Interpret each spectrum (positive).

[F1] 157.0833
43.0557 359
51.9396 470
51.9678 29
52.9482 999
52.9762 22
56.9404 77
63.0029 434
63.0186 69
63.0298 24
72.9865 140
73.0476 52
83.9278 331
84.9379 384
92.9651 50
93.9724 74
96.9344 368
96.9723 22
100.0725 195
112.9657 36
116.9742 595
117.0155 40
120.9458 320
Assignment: No confident match or formula.

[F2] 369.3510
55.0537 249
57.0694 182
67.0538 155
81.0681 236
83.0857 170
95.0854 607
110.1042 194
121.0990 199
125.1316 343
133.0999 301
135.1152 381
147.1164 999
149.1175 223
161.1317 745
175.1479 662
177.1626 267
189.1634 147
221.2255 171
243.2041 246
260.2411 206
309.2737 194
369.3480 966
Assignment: Composition C27H45+; not identified further. (p = 0.99).
Fragment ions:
55.0537 = C4H7+
57.0694 = C4H9+
67.0538 = C5H7+
83.0857 = C6H11+
95.0854 = C7H11+
125.1316 = C9H17+
133.0999 = C10H13+
147.1164 = C11H15+
161.1317 = C12H17+
175.1479 = C13H19+
177.1626 = C13H21+
189.1634 = C14H21+
221.2255 = C16H29+
369.3480 = C27H45+ precursor

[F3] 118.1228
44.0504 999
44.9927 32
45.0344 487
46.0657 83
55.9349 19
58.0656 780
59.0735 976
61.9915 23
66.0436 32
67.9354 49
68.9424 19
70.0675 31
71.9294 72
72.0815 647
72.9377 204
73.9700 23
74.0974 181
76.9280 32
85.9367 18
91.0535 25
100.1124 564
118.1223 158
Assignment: Formula C6H15NO, ion [M+H]+. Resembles N,N-Diethylethanolamine (C(CO)N(CC)CC) but not peak for peak; possibly an isomer. Compound class: Organic nitrogen compounds / Organonitrogen compounds.
Fragment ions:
44.0504 = C2H6N+
45.0344 = C2H5O+
46.0657 = C2H8N+
58.0656 = C3H8N+
72.0815 = C4H10N+
100.1124 = C6H14N+
118.1223 = C6H16NO+ precursor

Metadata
Sample origin: Homo sapiens
MS platform: 6545 Q-TOF LC/MS
Title: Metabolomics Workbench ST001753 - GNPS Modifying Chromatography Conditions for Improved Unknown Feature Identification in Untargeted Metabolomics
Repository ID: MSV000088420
